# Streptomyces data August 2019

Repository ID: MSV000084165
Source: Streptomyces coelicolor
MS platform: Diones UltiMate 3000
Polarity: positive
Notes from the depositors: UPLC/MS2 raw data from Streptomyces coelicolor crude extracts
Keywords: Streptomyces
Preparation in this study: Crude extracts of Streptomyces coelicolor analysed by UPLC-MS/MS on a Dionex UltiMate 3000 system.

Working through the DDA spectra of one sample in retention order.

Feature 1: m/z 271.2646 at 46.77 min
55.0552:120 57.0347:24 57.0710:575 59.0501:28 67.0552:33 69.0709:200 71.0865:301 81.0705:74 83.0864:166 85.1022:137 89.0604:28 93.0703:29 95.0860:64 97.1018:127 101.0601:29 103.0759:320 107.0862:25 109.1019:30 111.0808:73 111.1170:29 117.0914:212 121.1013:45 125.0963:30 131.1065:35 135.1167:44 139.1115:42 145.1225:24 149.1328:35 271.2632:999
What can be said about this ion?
Likely formula C17H34O2 ([M+H]+, ion C17H35O2+). Class: Fatty Acyls.
Chance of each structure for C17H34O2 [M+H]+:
  Methyl hexadecanoate, CCCCCCCCCCCCCCCC(=O)OC 0.38
  none of these 0.62

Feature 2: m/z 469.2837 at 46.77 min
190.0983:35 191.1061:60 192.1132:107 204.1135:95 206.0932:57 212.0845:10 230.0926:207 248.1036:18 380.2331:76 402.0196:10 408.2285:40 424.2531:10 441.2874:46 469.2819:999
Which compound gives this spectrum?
Unassigned.

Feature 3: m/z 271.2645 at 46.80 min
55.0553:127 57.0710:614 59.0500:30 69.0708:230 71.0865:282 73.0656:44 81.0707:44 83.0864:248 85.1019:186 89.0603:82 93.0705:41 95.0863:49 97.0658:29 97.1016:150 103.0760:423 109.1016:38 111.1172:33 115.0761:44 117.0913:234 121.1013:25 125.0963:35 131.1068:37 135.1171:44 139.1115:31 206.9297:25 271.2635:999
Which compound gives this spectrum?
Likely formula C17H34O2 ([M+H]+, ion C17H35O2+). Class: Fatty Acyls.
Chance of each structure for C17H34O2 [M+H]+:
  Methyl hexadecanoate, CCCCCCCCCCCCCCCC(=O)OC 0.38
  none of these 0.62

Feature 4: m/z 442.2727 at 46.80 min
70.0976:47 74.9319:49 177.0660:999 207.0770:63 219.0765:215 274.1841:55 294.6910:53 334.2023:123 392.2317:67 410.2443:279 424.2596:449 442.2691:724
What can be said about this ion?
Unassigned.

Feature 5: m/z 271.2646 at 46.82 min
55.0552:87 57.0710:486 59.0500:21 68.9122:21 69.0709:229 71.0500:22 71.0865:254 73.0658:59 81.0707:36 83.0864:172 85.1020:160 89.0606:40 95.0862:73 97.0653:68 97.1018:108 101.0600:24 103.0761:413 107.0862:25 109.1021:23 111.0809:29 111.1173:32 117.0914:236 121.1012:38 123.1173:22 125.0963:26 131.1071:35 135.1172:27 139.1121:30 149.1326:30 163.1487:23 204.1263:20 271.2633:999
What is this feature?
Likely formula C17H34O2 ([M+H]+, ion C17H35O2+). Class: Fatty Acyls.
Chance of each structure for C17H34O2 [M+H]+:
  Methyl hexadecanoate, CCCCCCCCCCCCCCCC(=O)OC 0.38
  none of these 0.62

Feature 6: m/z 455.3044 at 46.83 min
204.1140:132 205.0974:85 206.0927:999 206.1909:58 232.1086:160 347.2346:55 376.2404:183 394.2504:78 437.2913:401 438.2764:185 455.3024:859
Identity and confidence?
Ion formula C26H39N4O3+; adduct and structure open.

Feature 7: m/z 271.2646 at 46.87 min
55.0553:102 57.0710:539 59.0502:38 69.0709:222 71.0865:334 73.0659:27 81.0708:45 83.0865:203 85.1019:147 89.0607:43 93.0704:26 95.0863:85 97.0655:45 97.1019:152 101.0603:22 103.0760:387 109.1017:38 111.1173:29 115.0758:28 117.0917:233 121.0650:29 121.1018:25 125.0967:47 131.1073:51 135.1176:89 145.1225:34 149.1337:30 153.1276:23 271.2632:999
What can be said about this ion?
Likely formula C17H34O2 ([M+H]+, ion C17H35O2+). Class: Fatty Acyls.
Chance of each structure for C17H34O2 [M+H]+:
  Methyl hexadecanoate, CCCCCCCCCCCCCCCC(=O)OC 0.38
  none of these 0.62

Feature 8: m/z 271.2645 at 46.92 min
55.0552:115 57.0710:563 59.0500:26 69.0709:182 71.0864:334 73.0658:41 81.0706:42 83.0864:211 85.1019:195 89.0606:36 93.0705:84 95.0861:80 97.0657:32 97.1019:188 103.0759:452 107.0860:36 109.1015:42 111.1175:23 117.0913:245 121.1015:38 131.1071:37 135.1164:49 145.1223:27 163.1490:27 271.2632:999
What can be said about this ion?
Likely formula C17H34O2 ([M+H]+, ion C17H35O2+). Class: Fatty Acyls.
Chance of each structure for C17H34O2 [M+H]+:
  Methyl hexadecanoate, CCCCCCCCCCCCCCCC(=O)OC 0.38
  none of these 0.62

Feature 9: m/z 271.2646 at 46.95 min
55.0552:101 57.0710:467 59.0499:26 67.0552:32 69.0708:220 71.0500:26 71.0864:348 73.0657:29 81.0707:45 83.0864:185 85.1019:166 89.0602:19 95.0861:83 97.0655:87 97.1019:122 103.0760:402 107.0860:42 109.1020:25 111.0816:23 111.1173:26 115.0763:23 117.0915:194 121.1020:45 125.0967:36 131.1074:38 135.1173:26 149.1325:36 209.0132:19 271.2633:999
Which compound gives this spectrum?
Likely formula C17H34O2 ([M+H]+, ion C17H35O2+). Class: Fatty Acyls.
Chance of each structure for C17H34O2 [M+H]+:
  Methyl hexadecanoate, CCCCCCCCCCCCCCCC(=O)OC 0.38
  none of these 0.62

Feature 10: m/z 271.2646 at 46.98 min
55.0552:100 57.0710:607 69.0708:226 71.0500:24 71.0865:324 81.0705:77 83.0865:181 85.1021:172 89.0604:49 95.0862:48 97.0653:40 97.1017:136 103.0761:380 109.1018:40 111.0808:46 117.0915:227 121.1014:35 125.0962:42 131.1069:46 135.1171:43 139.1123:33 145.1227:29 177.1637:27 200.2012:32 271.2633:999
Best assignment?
Likely formula C17H34O2 ([M+H]+, ion C17H35O2+). Class: Fatty Acyls.
Chance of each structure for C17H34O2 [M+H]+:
  Methyl hexadecanoate, CCCCCCCCCCCCCCCC(=O)OC 0.38
  none of these 0.62

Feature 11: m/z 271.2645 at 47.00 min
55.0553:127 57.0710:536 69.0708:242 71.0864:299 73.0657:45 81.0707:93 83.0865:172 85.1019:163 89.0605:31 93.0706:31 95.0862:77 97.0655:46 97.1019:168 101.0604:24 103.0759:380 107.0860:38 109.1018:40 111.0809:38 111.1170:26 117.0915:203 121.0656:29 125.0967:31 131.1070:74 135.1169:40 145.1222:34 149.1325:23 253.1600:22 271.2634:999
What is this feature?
Likely formula C17H34O2 ([M+H]+, ion C17H35O2+). Class: Fatty Acyls.
Chance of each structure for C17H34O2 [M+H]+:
  Methyl hexadecanoate, CCCCCCCCCCCCCCCC(=O)OC 0.38
  none of these 0.62

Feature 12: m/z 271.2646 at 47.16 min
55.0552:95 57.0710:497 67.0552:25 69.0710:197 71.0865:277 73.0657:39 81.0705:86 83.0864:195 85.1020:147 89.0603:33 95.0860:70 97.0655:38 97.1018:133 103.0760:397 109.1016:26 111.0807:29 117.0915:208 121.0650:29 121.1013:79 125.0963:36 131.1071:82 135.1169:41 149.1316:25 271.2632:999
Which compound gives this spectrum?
Likely formula C17H34O2 ([M+H]+, ion C17H35O2+). Class: Fatty Acyls.
Chance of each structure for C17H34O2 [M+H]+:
  Methyl hexadecanoate, CCCCCCCCCCCCCCCC(=O)OC 0.38
  none of these 0.62

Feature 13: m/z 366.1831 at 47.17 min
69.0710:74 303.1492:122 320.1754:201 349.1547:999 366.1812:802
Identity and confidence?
Level 4: C17H30NO4P | [M+Na]+.

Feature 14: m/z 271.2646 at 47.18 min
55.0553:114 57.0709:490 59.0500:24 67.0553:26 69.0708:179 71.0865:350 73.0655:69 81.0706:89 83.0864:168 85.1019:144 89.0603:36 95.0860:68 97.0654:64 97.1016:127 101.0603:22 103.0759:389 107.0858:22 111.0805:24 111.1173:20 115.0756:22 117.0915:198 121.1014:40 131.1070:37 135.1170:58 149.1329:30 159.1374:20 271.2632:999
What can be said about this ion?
Likely formula C17H34O2 ([M+H]+, ion C17H35O2+). Class: Fatty Acyls.
Chance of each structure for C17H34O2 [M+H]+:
  Methyl hexadecanoate, CCCCCCCCCCCCCCCC(=O)OC 0.38
  none of these 0.62

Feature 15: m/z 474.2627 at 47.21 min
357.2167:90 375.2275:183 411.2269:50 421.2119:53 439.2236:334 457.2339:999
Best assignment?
Unknown.

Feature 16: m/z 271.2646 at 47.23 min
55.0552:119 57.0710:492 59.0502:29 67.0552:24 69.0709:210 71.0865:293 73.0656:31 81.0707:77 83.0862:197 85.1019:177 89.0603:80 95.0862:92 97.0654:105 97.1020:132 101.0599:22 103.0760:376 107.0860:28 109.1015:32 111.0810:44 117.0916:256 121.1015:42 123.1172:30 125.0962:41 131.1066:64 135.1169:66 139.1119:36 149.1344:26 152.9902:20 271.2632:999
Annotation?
Likely formula C17H34O2 ([M+H]+, ion C17H35O2+). Class: Fatty Acyls.
Chance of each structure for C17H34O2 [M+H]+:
  Methyl hexadecanoate, CCCCCCCCCCCCCCCC(=O)OC 0.38
  none of these 0.62

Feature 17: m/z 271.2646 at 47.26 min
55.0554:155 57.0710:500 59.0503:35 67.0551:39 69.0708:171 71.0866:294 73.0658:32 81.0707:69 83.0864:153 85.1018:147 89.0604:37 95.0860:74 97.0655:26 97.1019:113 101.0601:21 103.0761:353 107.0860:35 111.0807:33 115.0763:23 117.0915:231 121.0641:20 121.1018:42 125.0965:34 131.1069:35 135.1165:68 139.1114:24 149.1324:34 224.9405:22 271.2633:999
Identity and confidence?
Likely formula C17H34O2 ([M+H]+, ion C17H35O2+). Class: Fatty Acyls.
Chance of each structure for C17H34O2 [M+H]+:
  Methyl hexadecanoate, CCCCCCCCCCCCCCCC(=O)OC 0.38
  none of these 0.62

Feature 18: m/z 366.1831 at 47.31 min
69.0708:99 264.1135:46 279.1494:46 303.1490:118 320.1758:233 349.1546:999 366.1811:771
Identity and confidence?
C17H30NNaO4P+ fits the precursor and fragments; [M+Na]+ of C17H30NO4P. Structure not assigned.
